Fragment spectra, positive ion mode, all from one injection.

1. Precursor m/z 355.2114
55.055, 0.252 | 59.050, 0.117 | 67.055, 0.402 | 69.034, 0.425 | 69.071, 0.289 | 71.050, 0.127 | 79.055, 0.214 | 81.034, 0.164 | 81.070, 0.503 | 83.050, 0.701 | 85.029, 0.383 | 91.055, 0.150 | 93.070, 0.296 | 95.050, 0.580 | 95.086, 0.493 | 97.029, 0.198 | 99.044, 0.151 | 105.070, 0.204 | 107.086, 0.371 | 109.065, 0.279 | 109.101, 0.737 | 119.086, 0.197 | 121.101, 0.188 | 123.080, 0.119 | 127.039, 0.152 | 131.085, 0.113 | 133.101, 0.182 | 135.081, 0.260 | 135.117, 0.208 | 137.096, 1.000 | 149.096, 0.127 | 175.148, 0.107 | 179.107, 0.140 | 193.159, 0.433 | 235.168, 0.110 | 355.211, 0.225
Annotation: Fragment formulas: 137.096 C9H13O+, 109.101 C8H13+. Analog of Megastigm-5-en-4-one 9-glucoside (CC1=C(CCC(C)OC2OC(CO)C(O)C(O)C2O)C(C)(C)CCC1=O); mass difference -18.0106, -H2O. Ion formula C19H31O6+. The formula is firmer than the structure. Collision energy 27.5.

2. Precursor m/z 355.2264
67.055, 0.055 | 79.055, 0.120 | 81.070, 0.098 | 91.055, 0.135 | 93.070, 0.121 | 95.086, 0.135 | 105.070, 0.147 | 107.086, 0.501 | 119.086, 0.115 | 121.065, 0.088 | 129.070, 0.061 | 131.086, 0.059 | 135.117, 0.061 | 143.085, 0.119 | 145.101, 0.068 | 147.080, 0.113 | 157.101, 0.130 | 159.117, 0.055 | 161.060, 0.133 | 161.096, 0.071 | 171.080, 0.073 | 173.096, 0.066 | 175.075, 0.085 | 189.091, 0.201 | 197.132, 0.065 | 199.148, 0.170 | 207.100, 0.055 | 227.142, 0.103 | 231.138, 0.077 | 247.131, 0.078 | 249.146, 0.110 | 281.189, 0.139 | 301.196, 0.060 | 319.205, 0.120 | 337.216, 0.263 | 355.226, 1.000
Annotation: Ion formula C23H31O3+; adduct and structure open. (p = 1.00). Collision energy 27.5.

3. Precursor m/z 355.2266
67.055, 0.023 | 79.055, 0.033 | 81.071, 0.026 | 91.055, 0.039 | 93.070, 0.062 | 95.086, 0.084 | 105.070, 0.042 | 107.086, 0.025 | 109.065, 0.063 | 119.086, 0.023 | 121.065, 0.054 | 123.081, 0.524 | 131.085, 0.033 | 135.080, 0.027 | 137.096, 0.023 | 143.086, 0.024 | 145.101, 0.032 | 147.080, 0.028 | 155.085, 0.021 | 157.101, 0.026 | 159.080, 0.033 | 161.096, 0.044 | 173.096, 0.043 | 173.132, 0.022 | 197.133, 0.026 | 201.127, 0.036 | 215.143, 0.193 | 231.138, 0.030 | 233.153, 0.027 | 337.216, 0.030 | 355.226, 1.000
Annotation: Main product ions: 215.143 C15H19O+, 123.081 C8H11O+. Ion formula C23H31O3+; adduct and structure open. (p = 1.00). Collision energy 27.5.

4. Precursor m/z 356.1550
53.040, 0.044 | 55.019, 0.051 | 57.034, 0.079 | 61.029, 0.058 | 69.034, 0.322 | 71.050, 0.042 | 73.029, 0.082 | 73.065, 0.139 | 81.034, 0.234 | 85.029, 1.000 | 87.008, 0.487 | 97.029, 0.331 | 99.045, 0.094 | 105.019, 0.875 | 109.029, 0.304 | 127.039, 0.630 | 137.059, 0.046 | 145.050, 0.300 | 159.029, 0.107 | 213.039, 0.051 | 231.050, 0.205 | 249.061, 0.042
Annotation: Likely formula C13H22O10 ([M+NH4]+, ion C13H26NO10+). (p = 1.00). Collision energy 27.5.

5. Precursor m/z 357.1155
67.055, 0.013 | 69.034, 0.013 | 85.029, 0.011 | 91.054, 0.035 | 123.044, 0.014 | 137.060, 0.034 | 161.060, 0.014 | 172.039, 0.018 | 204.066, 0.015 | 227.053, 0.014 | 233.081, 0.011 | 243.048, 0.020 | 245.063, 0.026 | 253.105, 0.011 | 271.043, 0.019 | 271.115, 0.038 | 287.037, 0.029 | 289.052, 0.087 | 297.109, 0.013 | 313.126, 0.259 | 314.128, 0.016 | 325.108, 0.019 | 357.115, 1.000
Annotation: Assigned ions: 313.126 C13H22NaO7+, 289.052 C9H14NaO9+, 271.115 C11H20NaO6+. Likely formula C14H22O9 ([M+Na]+, ion C14H22NaO9+). (p = 0.94). Collision energy 27.5.

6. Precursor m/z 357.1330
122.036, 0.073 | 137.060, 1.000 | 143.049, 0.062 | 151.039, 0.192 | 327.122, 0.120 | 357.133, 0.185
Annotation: Main product ions: 327.122 C19H19O5+, 151.039 C8H7O3+, 143.049 C10H7O+, 137.060 C8H9O2+. Ion formula C20H21O6+; adduct and structure open. (p = 1.00). Collision energy 27.5.
Possible structures (probability): Pluviatilol, COc1cc(C2OCC3C(c4ccc5c(c4)OCO5)OCC23)ccc1O as [M+H]+ 0.30; 6-hydroxypinoresinol, COc1cc(C2OCC3C2COC3(O)c2ccc(O)c(OC)c2)ccc1O as [M+H-H2O]+ 0.22; 4alpha-hydroxypinoresinol, COc1cc(C2OC(O)C3C(c4ccc(O)c(OC)c4)OCC23)ccc1O as [M+H-H2O]+ 0.08; COc1cc(C2OCC3(OC3c3ccc(O)c(OC)c3)C2CO)ccc1O as [M+H-H2O]+ 0.05; none of these 0.35

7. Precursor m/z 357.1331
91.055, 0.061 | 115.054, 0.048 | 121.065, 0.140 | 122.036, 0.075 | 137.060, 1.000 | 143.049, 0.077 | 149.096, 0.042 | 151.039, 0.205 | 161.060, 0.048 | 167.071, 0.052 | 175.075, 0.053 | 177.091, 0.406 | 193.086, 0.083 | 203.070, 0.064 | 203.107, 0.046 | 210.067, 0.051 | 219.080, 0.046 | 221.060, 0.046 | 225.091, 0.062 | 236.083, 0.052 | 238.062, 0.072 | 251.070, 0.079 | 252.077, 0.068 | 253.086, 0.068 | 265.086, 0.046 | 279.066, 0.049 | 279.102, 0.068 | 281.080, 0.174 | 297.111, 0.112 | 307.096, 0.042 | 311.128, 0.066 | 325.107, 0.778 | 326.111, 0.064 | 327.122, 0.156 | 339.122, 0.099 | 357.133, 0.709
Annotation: Ion formula C20H21O6+; adduct and structure open. (p = 0.99). Collision energy 27.5.

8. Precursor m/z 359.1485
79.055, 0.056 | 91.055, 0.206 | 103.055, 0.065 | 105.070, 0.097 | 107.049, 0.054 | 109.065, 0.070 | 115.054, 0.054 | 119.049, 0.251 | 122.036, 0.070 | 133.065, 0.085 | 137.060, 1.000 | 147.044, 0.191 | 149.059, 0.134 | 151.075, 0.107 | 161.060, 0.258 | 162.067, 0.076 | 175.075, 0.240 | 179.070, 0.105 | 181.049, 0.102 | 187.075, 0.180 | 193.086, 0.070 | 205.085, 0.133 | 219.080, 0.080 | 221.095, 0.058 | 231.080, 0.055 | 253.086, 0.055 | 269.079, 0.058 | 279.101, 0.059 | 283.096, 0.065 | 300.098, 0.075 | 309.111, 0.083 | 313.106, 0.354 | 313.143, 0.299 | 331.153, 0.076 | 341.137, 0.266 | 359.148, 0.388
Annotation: Peaks explained: 341.137 C20H21O5+, 313.143 C19H21O4+, 137.060 C8H9O2+. Ion formula C20H23O6+; adduct and structure open. (p = 1.00). Collision energy 27.5.

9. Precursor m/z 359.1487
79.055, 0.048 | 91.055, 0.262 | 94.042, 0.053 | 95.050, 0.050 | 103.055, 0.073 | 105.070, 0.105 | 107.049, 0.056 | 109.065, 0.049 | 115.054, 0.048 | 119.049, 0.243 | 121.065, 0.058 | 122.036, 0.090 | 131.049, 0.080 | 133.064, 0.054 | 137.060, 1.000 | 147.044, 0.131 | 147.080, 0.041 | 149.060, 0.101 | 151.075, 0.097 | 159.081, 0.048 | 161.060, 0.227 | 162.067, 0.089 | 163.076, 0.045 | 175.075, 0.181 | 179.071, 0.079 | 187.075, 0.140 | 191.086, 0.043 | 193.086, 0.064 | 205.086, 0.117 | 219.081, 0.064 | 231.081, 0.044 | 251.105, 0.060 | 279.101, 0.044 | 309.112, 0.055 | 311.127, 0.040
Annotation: Main product ions: 137.060 C8H9O2+, 91.055 C7H7+. Ion formula C20H23O6+; adduct and structure open. (p = 1.00). Collision energy 27.5.

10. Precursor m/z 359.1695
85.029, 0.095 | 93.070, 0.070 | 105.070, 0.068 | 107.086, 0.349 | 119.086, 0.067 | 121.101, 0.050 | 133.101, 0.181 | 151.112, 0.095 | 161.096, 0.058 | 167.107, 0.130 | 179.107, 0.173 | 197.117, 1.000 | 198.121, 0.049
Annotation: Peaks explained: 197.117 C11H17O3+, 179.107 C11H15O2+, 133.101 C10H13+, 107.086 C8H11+. Likely formula C17H26O8 ([M+H]+, ion C17H27O8+). (p = 0.98). Collision energy 27.5.

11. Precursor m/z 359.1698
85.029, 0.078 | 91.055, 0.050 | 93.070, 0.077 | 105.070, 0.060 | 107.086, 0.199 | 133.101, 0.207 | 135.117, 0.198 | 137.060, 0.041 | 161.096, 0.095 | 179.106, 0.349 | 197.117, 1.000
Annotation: Likely formula C17H26O8 ([M+H]+, ion C17H27O8+). (p = 0.98). Collision energy 27.5.
Possible structures for C17H26O8 [M+H]+ (probability): CC1(C)CC(OC2OC(CO)C(O)C(O)C2O)CC2(C)OC(=O)C=C12 0.38; none of these 0.62

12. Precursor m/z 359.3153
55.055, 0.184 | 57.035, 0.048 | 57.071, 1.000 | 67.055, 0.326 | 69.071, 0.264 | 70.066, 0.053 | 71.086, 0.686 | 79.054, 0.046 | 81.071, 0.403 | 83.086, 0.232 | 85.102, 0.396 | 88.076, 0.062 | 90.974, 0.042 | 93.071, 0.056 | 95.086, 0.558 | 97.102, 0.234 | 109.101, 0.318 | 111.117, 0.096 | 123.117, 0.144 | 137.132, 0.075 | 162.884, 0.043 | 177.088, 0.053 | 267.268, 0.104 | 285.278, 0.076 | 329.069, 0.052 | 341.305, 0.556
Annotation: Fragments: 341.305 C21H41O3+, 95.086 C7H11+, 85.102 C6H13+, 81.071 C6H9+, 71.086 C5H11+, 57.071 C4H9+. [M+H]+ of MG 18:0, C21H42O4; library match, given at the level the spectrum supports. Branching and the place of the chain on the backbone are not determined. Collision energy 27.5.

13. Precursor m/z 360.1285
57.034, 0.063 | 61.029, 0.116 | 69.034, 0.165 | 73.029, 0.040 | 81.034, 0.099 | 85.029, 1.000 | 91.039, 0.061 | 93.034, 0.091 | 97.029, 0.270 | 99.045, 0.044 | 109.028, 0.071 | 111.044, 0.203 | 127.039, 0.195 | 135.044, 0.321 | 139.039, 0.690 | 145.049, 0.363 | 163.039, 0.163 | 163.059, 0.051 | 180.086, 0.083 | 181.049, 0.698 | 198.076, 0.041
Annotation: Fragments: 181.049 C9H9O4+, 145.049 C6H9O4+, 139.039 C7H7O3+, 85.029 C4H5O2+. Likely formula C15H18O9 ([M+NH4]+, ion C15H22NO9+). (p = 0.96). Collision energy 27.5.

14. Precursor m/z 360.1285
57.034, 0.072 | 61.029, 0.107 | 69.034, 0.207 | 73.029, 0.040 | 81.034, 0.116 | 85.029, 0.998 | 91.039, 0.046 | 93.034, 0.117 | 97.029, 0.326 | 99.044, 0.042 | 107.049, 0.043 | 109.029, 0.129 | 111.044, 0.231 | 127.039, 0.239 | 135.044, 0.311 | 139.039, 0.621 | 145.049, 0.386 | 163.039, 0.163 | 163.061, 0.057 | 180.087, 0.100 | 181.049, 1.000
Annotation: Fragments: 181.049 C9H9O4+, 139.039 C7H7O3+, 85.029 C4H5O2+. Likely formula C15H18O9 ([M+NH4]+, ion C15H22NO9+). (p = 0.96). Collision energy 27.5.

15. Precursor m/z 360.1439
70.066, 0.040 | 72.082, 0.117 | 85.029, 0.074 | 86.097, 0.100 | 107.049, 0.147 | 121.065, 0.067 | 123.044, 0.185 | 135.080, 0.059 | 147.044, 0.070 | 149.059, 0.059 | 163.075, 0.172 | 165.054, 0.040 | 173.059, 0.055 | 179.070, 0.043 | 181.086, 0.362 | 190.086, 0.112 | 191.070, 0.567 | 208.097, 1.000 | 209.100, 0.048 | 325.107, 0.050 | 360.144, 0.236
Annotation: Ion formula C19H22NO6+; adduct and structure open. Class: Flavonoids. (p = 0.99). Collision energy 27.5.

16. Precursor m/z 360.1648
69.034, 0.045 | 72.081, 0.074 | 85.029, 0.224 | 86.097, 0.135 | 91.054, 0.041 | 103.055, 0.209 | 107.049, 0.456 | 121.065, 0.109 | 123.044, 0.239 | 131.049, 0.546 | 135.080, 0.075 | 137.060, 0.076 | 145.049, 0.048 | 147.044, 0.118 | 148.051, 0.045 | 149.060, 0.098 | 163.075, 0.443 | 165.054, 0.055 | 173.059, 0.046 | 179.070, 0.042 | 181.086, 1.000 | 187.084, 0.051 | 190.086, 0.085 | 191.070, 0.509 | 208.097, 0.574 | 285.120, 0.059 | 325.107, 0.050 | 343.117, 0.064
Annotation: Fragment formulas: 208.097 C11H14NO3+, 181.086 C10H13O3+, 131.049 C9H7O+. Ion formula C16H26NO8+; adduct and structure open. (p = 1.00). Collision energy 27.5.

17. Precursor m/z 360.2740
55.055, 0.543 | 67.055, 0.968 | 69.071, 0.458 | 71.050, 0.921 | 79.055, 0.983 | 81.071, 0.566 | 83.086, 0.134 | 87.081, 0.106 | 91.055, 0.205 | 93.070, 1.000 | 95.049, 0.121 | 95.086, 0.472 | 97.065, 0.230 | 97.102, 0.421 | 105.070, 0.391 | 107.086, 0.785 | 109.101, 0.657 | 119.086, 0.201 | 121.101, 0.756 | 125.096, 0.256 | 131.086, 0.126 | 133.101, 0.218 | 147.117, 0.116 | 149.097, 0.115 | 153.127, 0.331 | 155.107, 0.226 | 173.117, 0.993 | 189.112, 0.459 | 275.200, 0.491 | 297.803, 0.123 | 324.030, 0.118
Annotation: Likely formula C19H34O5 ([M+NH4]+, ion C19H38NO5+). Class: Fatty Acyls. (p = 0.95). Collision energy 27.5.

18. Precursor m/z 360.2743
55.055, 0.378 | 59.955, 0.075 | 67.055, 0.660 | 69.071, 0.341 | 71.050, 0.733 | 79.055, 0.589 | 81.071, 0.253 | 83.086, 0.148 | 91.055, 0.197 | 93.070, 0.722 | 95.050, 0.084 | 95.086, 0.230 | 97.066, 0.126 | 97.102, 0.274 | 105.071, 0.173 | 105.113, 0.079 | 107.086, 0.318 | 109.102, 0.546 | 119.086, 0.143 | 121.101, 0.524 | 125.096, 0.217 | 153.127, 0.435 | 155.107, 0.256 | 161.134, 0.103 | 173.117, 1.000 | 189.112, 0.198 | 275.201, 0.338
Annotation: Likely formula C19H34O5 ([M+NH4]+, ion C19H38NO5+). Class: Fatty Acyls. (p = 0.95). Collision energy 27.5.

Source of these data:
Study organism: Stachyurus yunnanensis
Instrument: Q Exactive
Data set: Reference metabolome of Stachyurus yunnanensis, several tissues, redundant spectra removed
